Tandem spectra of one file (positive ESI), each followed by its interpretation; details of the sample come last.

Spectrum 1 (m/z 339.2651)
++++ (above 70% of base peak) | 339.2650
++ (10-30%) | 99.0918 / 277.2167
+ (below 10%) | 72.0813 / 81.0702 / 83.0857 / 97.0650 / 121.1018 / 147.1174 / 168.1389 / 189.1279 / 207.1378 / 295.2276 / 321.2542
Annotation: Ion formula probably C19H35N2O3+. Estimated probability 0.69. tR 4.4 min.
Peak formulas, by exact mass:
72.0813: C4H10N+
81.0702: C6H9+
83.0857: C6H11+
97.0650: C6H9O+
99.0918: C5H11N2+
121.1018: C9H13+
147.1174: C11H15+
168.1389: C10H18NO+
207.1378: C13H19O2+
277.2167: C18H29O2+
295.2276: C18H31O3+
321.2542: C19H33N2O2+
339.2650: C19H35N2O3+ precursor

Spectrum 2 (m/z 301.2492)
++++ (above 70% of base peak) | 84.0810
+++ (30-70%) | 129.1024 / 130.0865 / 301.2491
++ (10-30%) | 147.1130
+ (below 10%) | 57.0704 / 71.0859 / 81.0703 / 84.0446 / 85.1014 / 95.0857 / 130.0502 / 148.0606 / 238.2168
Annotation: [M+H]+, C16H32N2O3, CCCCCCCCCC(=O)NC(CCCCN)C(=O)O, Lys-C10:0 [level 2] Ambiguous: C10:0 N-Acyl Lysine (CCCCCCCCCC(=O)NCCCCC(N)C(=O)O) fits too. tR 4.4 min.
Peak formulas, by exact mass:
57.0704: C4H9+
71.0859: C5H11+
81.0703: C6H9+
84.0810: C5H10N+
85.1014: C6H13+
95.0857: C7H11+
129.1024: C6H13N2O+
130.0865: C6H12NO2+
147.1130: C6H15N2O2+
238.2168: C15H28NO+
301.2491: C16H33N2O3+ precursor

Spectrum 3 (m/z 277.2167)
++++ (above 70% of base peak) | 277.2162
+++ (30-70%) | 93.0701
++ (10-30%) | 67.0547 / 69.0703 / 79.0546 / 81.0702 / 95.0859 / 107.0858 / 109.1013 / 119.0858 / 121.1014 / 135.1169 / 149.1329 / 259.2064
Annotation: C18H28O2, seen as [M+H]+: FA 18:4. tR 4.4 min.
Peak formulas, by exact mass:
67.0547: C5H7+
69.0703: C5H9+
79.0546: C6H7+
81.0702: C6H9+
93.0701: C7H9+
95.0859: C7H11+
107.0858: C8H11+
109.1013: C8H13+
119.0858: C9H11+
121.1014: C9H13+
135.1169: C10H15+
149.1329: C11H17+
259.2064: C18H27O+
277.2162: C18H29O2+ precursor

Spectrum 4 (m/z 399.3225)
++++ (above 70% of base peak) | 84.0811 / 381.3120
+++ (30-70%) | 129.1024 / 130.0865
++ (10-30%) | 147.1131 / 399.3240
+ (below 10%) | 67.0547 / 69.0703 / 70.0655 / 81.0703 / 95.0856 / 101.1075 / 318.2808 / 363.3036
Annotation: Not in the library, but it fragments like 3-hydroxytetradecanoyl lysine (CCCCCCCCCCCC(O)CC(=O)NC(CCCCN)C(=O)O) offset by +26.0157 = +C2H2. That gives C22H42N2O4 ([M+H]+). Most simply C2H2 more (two carbons and a double bond), position undetermined. tR 4.5 min.
Peak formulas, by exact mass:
67.0547: C5H7+
69.0703: C5H9+
81.0703: C6H9+
84.0811: C5H10N+
95.0856: C7H11+
101.1075: C5H13N2+
129.1024: C6H13N2O+
130.0865: C6H12NO2+
147.1131: C6H15N2O2+
381.3120: C22H41N2O3+
399.3240: C22H43N2O4+ precursor

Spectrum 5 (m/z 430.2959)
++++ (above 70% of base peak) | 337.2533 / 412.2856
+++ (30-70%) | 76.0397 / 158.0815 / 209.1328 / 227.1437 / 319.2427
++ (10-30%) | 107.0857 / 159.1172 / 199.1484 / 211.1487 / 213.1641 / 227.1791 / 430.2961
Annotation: Level 2: glycocholic acid | C26H43NO6 | [M+H-2H2O]+ | CC(CCC(=O)NCC(=O)O)C1CCC2C3C(O)CC4CC(O)CCC4(C)C3CC(O)C12C A positional isomer or stereoisomer could give the same spectrum. tR 4.5 min.
Peak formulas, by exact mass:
76.0397: C2H6NO2+
107.0857: C8H11+
158.0815: C7H12NO3+ (*C(C)CCC(=O)NCC(=O)O)
159.1172: C12H15+
199.1484: C15H19+
209.1328: C16H17+
211.1487: C16H19+
213.1641: C16H21+
227.1437: C16H19O+
227.1791: C17H23+
319.2427: C24H31+
337.2533: C24H33O+
412.2856: C26H38NO3+
430.2961: C26H40NO4+ precursor

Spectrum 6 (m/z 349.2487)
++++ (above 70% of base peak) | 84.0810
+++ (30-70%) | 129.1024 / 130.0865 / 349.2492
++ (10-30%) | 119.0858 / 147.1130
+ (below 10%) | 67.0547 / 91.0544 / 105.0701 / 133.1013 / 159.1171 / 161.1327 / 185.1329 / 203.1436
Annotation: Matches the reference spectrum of FA 14:4 amide of lysine: C20H32N2O3, ion [M+H]+. tR 4.5 min.
Peak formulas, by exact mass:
67.0547: C5H7+
84.0810: C5H10N+
91.0544: C7H7+
105.0701: C8H9+
119.0858: C9H11+
129.1024: C6H13N2O+
130.0865: C6H12NO2+
133.1013: C10H13+
147.1130: C6H15N2O2+
159.1171: C12H15+
161.1327: C12H17+
185.1329: C14H17+
203.1436: C14H19O+
349.2492: C20H33N2O3+ precursor

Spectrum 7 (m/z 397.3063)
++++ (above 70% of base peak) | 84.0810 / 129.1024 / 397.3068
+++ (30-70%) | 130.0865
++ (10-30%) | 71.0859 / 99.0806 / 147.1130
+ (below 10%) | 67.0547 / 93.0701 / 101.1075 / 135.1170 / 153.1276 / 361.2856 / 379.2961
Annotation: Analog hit: FA 12:1 amide of lysine | [M+H]+ | delta +70.0419 | +C4H6O. So [M+H]+ of C22H40N2O4. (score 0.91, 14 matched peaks). tR 4.5 min.
Peak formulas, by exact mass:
67.0547: C5H7+
84.0810: C5H10N+
93.0701: C7H9+
101.1075: C5H13N2+
129.1024: C6H13N2O+
130.0865: C6H12NO2+
147.1130: C6H15N2O2+
153.1276: C10H17O+
361.2856: C22H37N2O2+
379.2961: C22H39N2O3+
397.3068: C22H41N2O4+ precursor

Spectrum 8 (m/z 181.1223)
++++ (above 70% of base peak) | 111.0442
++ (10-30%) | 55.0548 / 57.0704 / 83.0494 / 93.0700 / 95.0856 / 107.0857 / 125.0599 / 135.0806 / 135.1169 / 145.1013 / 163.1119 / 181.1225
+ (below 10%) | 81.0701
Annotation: Likely formula C11H16O2 ([M+H]+, ion C11H17O2+). Estimated probability 0.85. tR 4.5 min.
Peak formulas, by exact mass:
55.0548: C4H7+
57.0704: C4H9+
81.0701: C6H9+
83.0494: C5H7O+
93.0700: C7H9+
95.0856: C7H11+
107.0857: C8H11+
111.0442: C6H7O2+
125.0599: C7H9O2+
135.0806: C9H11O+
135.1169: C10H15+
145.1013: C11H13+
163.1119: C11H15O+
181.1225: C11H17O2+ precursor

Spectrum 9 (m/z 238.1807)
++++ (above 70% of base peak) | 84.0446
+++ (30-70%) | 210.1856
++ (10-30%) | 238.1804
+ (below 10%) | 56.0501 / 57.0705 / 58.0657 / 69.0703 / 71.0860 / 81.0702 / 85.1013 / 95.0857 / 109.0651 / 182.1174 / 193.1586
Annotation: Ion formula C14H24NO2+; adduct and structure open. Estimated probability 1.00. tR 4.5 min.
Peak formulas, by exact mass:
57.0705: C4H9+
71.0860: C5H11+
84.0446: C4H6NO+
95.0857: C7H11+
210.1856: C13H24NO+
238.1804: C14H24NO2+ precursor

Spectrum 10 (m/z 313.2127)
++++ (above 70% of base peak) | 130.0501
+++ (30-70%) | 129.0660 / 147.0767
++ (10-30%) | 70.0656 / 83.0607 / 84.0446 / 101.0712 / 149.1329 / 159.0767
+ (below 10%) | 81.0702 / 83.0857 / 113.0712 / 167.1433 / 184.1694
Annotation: Ion formula C16H29N2O4+; adduct and structure open. Estimated probability 1.00. tR 4.6 min.
Peak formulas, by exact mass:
70.0656: C4H8N+
81.0702: C6H9+
83.0607: C4H7N2+
83.0857: C6H11+
84.0446: C4H6NO+
101.0712: C4H9N2O+
113.0712: C5H9N2O+
129.0660: C5H9N2O2+
130.0501: C5H8NO3+
147.0767: C5H11N2O3+
149.1329: C11H17+
159.0767: C6H11N2O3+
167.1433: C11H19O+
184.1694: C11H22NO+

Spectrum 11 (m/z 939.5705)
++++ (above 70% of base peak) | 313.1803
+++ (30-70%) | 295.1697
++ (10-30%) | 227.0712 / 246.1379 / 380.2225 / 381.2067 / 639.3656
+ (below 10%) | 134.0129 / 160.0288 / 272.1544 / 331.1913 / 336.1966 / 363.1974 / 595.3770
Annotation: Not annotated. tR 4.6 min.

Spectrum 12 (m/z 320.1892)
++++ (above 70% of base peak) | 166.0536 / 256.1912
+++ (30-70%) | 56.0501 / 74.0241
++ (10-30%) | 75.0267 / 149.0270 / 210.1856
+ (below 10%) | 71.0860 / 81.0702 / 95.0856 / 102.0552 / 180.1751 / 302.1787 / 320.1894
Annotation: Likely formula C15H29NO4S ([M+H]+, ion C15H30NO4S+). Estimated probability 0.95. tR 4.6 min.
Chance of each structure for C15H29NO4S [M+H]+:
2-(decanoylamino)-4-methylsulfinylbutanoic acid, CCCCCCCCCC(=O)NC(CCS(C)=O)C(=O)O (in silico), p=12%
not listed, p=88%
Peak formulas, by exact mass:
56.0501: C3H6N+
71.0860: C5H11+
74.0241: C2H4NO2+
75.0267: C3H7S+
102.0552: C4H8NO2+
149.0270: C5H9O3S+
166.0536: C5H12NO3S+
210.1856: C13H24NO+
256.1912: C14H26NO3+
320.1894: C15H30NO4S+ precursor

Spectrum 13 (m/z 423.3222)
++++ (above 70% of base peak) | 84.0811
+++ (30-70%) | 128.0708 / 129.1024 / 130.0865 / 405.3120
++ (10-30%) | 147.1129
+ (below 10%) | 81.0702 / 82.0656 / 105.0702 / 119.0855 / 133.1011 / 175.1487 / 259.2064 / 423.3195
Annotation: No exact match. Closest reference: FA 16:3 amide of lysine ([M+H]+ 379.2955), shifted by +44.0262 (+C2H4O). Formula C24H42N2O4, [M+H]+. Treat the relationship as a lead only. tR 4.6 min.
Peak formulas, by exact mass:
81.0702: C6H9+
82.0656: C5H8N+
84.0811: C5H10N+
119.0855: C9H11+
128.0708: C6H10NO2+
129.1024: C6H13N2O+
130.0865: C6H12NO2+
133.1011: C10H13+
147.1129: C6H15N2O2+
259.2064: C18H27O+
405.3120: C24H41N2O3+
423.3195: C24H43N2O4+ precursor

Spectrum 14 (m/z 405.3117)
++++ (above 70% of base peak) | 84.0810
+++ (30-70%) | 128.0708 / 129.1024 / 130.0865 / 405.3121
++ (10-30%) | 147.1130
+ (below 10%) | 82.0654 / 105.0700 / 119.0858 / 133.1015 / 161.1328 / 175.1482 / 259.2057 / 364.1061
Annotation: FA 18:4 amide of lysine, C24H40N2O3, [M+H]+ (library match). Co-elutes with scan 13, which gives this ion as a fragment: possibly formed in the source. tR 4.6 min.
Peak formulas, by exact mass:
84.0810: C5H10N+
105.0700: C8H9+
119.0858: C9H11+
128.0708: C6H10NO2+
129.1024: C6H13N2O+
130.0865: C6H12NO2+
133.1015: C10H13+
147.1130: C6H15N2O2+
161.1328: C12H17+
175.1482: C13H19+
259.2057: C18H27O+
405.3121: C24H41N2O3+ precursor

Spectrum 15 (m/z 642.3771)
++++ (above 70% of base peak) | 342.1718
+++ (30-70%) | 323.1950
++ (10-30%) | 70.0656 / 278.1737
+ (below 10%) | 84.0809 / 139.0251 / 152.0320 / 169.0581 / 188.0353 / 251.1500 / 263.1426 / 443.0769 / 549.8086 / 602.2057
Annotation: No confident match or formula. tR 4.6 min.

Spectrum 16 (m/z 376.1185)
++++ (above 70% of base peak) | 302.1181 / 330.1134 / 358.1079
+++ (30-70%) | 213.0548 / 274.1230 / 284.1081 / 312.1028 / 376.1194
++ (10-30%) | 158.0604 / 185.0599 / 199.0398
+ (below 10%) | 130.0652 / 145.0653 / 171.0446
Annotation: Ion formula C22H18NO5+; adduct and structure open. Estimated probability 0.99. tR 4.6 min.
Peak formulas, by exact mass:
130.0652: C9H8N+
145.0653: C10H9O+
158.0604: C10H8NO+
171.0446: C11H7O2+
185.0599: C12H9O2+
199.0398: C12H7O3+
213.0548: C13H9O3+
274.1230: C19H16NO+
284.1081: C20H14NO+
302.1181: C20H16NO2+
312.1028: C21H14NO2+
330.1134: C21H16NO3+
358.1079: C22H16NO4+
376.1194: C22H18NO5+ precursor

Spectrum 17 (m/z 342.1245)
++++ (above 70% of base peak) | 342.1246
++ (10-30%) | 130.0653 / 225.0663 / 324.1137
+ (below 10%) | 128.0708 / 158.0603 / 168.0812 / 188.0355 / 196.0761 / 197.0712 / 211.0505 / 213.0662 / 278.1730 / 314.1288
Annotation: Likely formula C21H15N3O2 ([M+H]+, ion C21H16N3O2+). Estimated probability 0.97. tR 4.7 min.
Peak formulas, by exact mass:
130.0653: C9H8N+
158.0603: C10H8NO+
168.0812: C12H10N+
196.0761: C13H10NO+
197.0712: C12H9N2O+
211.0505: C12H7N2O2+
213.0662: C12H9N2O2+
225.0663: C13H9N2O2+
314.1288: C20H16N3O+
324.1137: C21H14N3O+
342.1246: C21H16N3O2+ precursor

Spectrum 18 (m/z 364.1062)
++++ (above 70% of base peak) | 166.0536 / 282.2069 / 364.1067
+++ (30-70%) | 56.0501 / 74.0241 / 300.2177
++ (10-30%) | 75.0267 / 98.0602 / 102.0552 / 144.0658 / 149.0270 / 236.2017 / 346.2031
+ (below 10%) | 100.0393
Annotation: Likely formula C21H15N3O2 ([M+Na]+, ion C21H15N3NaO2+). This ion alone may not settle the call. Estimated probability 0.90. tR 4.7 min.
Peak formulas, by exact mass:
56.0501: C3H6N+
74.0241: C2H4NO2+
98.0602: C5H8NO+
100.0393: C4H6NO2+
166.0536: C11H6N2+•
364.1067: C21H15N3NaO2+ precursor

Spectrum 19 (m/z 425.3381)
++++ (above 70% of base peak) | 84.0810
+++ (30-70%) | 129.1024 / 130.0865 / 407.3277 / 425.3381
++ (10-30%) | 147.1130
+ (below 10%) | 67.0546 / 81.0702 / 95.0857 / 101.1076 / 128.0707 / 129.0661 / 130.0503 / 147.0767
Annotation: Likely formula C24H44N2O4 ([M+H]+, ion C24H45N2O4+). Estimated probability 0.96. tR 4.7 min.
Peak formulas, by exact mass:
81.0702: C6H9+
84.0810: C5H10N+
128.0707: C6H10NO2+
129.1024: C6H13N2O+
130.0865: C6H12NO2+
147.1130: C6H15N2O2+
407.3277: C24H43N2O3+
425.3381: C24H45N2O4+ precursor

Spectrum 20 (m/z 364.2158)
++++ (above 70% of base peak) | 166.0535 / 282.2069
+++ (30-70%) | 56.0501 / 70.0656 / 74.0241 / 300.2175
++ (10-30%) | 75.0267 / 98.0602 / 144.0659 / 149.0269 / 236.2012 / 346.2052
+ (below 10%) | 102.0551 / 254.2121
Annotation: Likely formula C17H33NO5S ([M+H]+, ion C17H34NO5S+). Estimated probability 0.99. tR 4.7 min.
Chance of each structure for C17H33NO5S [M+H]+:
CCCCCCCCCC(O)CC(=O)NC(CCS(C)=O)C(=O)O (in silico), p=21%
not listed, p=79%
Peak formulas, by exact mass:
56.0501: C3H6N+
70.0656: C4H8N+
74.0241: C2H4NO2+
75.0267: C3H7S+
98.0602: C5H8NO+
102.0551: C4H8NO2+
144.0659: C6H10NO3+
149.0269: C5H9O3S+
166.0535: C5H12NO3S+
236.2012: C15H26NO+
254.2121: C15H28NO2+
282.2069: C16H28NO3+
300.2175: C16H30NO4+
346.2052: C17H32NO4S+

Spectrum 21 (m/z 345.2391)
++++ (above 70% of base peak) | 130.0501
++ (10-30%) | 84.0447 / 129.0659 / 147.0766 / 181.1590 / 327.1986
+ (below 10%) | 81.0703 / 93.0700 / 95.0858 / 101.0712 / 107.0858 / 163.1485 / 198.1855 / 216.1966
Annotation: Likely formula C17H32N2O5 ([M+H]+, ion C17H33N2O5+). Estimated probability 0.98. tR 4.7 min.
Chance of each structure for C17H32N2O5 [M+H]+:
NC(=O)CCC(NC(=O)CCCCCCCCCCCO)C(=O)O (in silico), p=8%
3-hydroxylauroyl glutamine, CCCCCCCCCC(O)CC(=O)NC(CCC(N)=O)C(=O)O (in silico), p=8%
CC(O)CCCCCCCCCC(=O)NC(CCC(N)=O)C(=O)O (in silico), p=4%
not listed, p=80%
Peak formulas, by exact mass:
81.0703: C6H9+
84.0447: C4H6NO+
93.0700: C7H9+
95.0858: C7H11+
101.0712: C4H9N2O+
107.0858: C8H11+
129.0659: C5H9N2O2+
130.0501: C5H8NO3+
147.0766: C5H11N2O3+
163.1485: C12H19+
181.1590: C12H21O+
198.1855: C12H24NO+
216.1966: C12H26NO2+

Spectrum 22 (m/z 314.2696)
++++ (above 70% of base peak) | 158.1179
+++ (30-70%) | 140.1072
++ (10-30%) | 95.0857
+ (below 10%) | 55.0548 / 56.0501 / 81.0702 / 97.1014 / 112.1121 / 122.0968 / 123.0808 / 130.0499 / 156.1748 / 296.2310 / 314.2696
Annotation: Ion formula C18H36NO3+; adduct and structure open. Estimated probability 1.00. tR 4.7 min.
Peak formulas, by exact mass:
95.0857: C7H11+
97.1014: C7H13+
140.1072: C8H14NO+
156.1748: C10H22N+
158.1179: C8H16NO2+
314.2696: C18H36NO3+ precursor

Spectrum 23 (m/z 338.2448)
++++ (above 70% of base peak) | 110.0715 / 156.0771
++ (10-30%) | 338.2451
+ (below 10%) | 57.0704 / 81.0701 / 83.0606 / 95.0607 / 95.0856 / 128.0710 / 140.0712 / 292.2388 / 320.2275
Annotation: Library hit: CCCCCCCCCCCC(=O)NC(Cc1c[nH]cn1)C(=O)O; C18H31N3O3; [M+H]+. Could also be His-C12:0. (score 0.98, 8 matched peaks). tR 4.8 min.
Peak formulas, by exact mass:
57.0704: C4H9+
81.0701: C6H9+
83.0606: C4H7N2+
95.0607: C5H7N2+
95.0856: C7H11+
110.0715: C5H8N3+
156.0771: C6H10N3O2+
292.2388: C17H30N3O+
338.2451: C18H32N3O3+ precursor

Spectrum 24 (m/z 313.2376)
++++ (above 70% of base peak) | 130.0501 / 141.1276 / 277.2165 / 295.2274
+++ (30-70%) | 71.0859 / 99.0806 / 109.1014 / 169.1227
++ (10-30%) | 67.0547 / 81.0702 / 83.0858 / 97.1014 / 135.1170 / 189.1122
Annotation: Ion formula C18H33O4+; adduct and structure open. Estimated probability 1.00. tR 4.8 min.
Peak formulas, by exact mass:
67.0547: C5H7+
71.0859: C5H11+
81.0702: C6H9+
83.0858: C6H11+
97.1014: C7H13+
99.0806: C6H11O+
109.1014: C8H13+
135.1170: C10H15+
141.1276: C9H17O+
169.1227: C10H17O2+
189.1122: C9H17O4+
277.2165: C18H29O2+
295.2274: C18H31O3+

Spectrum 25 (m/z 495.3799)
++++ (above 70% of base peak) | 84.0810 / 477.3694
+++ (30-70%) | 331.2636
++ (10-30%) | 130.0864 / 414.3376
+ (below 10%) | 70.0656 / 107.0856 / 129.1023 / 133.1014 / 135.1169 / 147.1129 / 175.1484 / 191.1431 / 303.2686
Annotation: Ion formula C28H51N2O5+; adduct and structure open. Estimated probability 0.97. tR 4.8 min.
Peak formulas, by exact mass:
84.0810: C5H10N+
130.0864: C6H12NO2+
147.1129: C6H15N2O2+
303.2686: C21H35O+
331.2636: C22H35O2+
414.3376: C27H44NO2+
477.3694: C28H49N2O4+

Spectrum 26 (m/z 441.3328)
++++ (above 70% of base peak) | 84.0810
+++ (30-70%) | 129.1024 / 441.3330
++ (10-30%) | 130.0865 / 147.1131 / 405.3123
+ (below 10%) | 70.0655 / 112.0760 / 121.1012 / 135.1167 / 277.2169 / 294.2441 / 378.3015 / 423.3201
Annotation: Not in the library, but it fragments like FA 17:1 amide of lysine offset by +43.9898 = +CO2. That gives C24H44N2O5 ([M+H]+). Likely change: a carboxyl group added. tR 4.8 min.
Peak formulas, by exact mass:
84.0810: C5H10N+
112.0760: C6H10NO+
121.1012: C9H13+
129.1024: C6H13N2O+
130.0865: C6H12NO2+
135.1167: C10H15+
147.1131: C6H15N2O2+
378.3015: C23H40NO3+
405.3123: C24H41N2O3+
441.3330: C24H45N2O5+ precursor

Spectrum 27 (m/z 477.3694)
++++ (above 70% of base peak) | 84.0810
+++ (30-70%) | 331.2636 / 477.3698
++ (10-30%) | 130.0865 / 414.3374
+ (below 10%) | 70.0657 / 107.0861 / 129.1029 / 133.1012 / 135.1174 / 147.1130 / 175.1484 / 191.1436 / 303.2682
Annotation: Level 3: related to FA 18:3 amide of lysine, with +C4H6O (+70.0419 Da). So [M+H]+ of C28H48N2O4. The link is tentative. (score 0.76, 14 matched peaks) Possibly an in-source product of scan 25. tR 4.8 min.
Peak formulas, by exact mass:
84.0810: C5H10N+
107.0861: C8H11+
129.1029: C6H13N2O+
130.0865: C6H12NO2+
133.1012: C10H13+
135.1174: C10H15+
147.1130: C6H15N2O2+
191.1436: C13H19O+
331.2636: C22H35O2+
414.3374: C27H44NO2+
477.3698: C28H49N2O4+ precursor

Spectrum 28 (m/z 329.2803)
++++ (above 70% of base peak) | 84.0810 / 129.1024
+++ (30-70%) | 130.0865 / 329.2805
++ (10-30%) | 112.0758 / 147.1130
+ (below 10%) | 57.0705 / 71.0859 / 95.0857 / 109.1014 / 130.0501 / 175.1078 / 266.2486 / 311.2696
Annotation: Likely formula C18H36N2O3 ([M+H]+, ion C18H37N2O3+). Estimated probability 0.81. tR 4.8 min.
Chance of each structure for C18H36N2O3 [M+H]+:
Lys-C12:0, CCCCCCCCCCCC(=O)NC(CCCCN)C(=O)O, p=28%
Lauroyl Lysine, CCCCCCCCCCCC(=O)NCCCCC(N)C(=O)O, p=5%
not listed, p=67%
Peak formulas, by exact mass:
57.0705: C4H9+
84.0810: C5H10N+
112.0758: C6H10NO+
129.1024: C6H13N2O+
130.0501: C5H8NO3+
130.0865: C6H12NO2+
147.1130: C6H15N2O2+
175.1078: C7H15N2O3+
329.2805: C18H37N2O3+ precursor

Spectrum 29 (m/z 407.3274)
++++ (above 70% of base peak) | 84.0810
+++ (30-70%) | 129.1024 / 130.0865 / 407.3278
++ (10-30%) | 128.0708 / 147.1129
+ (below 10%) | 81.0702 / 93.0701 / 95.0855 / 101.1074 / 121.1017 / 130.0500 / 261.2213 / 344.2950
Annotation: Likely formula C24H42N2O3 ([M+H]+, ion C24H43N2O3+). Estimated probability 0.97. tR 4.8 min.
Peak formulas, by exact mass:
84.0810: C5H10N+
93.0701: C7H9+
128.0708: C6H10NO2+
129.1024: C6H13N2O+
130.0500: C5H8NO3+
130.0865: C6H12NO2+
147.1129: C6H15N2O2+
407.3278: C24H43N2O3+ precursor

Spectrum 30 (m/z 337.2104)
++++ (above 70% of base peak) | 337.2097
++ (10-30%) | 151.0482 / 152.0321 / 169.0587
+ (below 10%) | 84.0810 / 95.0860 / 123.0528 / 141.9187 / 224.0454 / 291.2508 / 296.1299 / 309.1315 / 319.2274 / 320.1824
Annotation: Likely formula C16H30N2O4 ([M+Na]+, ion C16H30N2NaO4+). Estimated probability 0.94. tR 4.8 min.
Chance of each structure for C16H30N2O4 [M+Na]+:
5-amino-5-oxo-2-(undecanoylamino)pentanoic acid, CCCCCCCCCCC(=O)NC(CCC(N)=O)C(=O)O, p=21%
not listed, p=79%
Peak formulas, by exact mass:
84.0810: C5H10N+
95.0860: C7H11+
123.0528: C4H8N2NaO+
151.0482: C5H8N2NaO2+
152.0321: C5H7NNaO3+
169.0587: C5H10N2NaO3+
337.2097: C16H30N2NaO4+ precursor

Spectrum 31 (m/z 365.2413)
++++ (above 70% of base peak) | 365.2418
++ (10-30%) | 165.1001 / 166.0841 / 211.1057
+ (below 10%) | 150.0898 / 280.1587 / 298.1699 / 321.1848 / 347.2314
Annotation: Likely formula C18H34N2O4 ([M+Na]+, ion C18H34N2NaO4+). Estimated probability 1.00. tR 4.9 min.
Chance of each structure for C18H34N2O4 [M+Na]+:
CCCCCCCCCC(=O)NC(CCCCNC(C)=O)C(=O)O (in silico), p=23%
not listed, p=77%
Peak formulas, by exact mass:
165.1001: C7H14N2NaO+
166.0841: C7H13NNaO2+
211.1057: C8H16N2NaO3+
347.2314: C18H32N2NaO3+
365.2418: C18H34N2NaO4+ precursor

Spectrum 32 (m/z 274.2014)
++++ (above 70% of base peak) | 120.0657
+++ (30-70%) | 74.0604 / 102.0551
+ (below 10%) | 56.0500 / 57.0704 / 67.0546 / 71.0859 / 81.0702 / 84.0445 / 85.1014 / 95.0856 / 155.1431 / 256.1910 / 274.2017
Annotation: Likely formula C14H27NO4 ([M+H]+, ion C14H28NO4+). Estimated probability 1.00. tR 4.9 min.
Chance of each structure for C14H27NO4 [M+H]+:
Thr-C10:0, CCCCCCCCCC(=O)NC(C(=O)O)C(C)O (in silico), p=11%
not listed, p=89%
Peak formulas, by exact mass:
56.0500: C3H6N+
57.0704: C4H9+
71.0859: C5H11+
74.0604: C3H8NO+
81.0702: C6H9+
85.1014: C6H13+
95.0856: C7H11+
102.0551: C4H8NO2+
120.0657: C4H10NO3+
155.1431: C10H19O+
274.2017: C14H28NO4+ precursor

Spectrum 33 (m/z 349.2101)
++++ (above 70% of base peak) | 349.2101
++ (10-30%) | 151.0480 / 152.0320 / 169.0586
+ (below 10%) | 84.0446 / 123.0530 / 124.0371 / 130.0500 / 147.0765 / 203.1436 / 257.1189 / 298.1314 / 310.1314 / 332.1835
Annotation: Likely formula C17H30N2O4 ([M+Na]+, ion C17H30N2NaO4+). Class: Carboxylic acids and derivatives. Estimated probability 0.95. tR 4.9 min.
Peak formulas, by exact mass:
84.0446: C4H6NO+
123.0530: C4H8N2NaO+
124.0371: C4H7NNaO2+
130.0500: C5H8NO3+
147.0765: C5H11N2O3+
151.0480: C5H8N2NaO2+
152.0320: C5H7NNaO3+
169.0586: C5H10N2NaO3+
203.1436: C14H19O+
332.1835: C17H27NNaO4+
349.2101: C17H30N2NaO4+ precursor

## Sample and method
Study organism: Bacteria
MS platform: Q Exactive
Study design: Cheese-associated bacterial cultures were grown under different levels of iron limitation, with and without added iron, and extracted with methanol to look for siderophores. Cultures of two isolates and a CCA medium series are compared across dilution levels of the medium.
Strain: JB182
Title: Cheese culture extracts 20190516
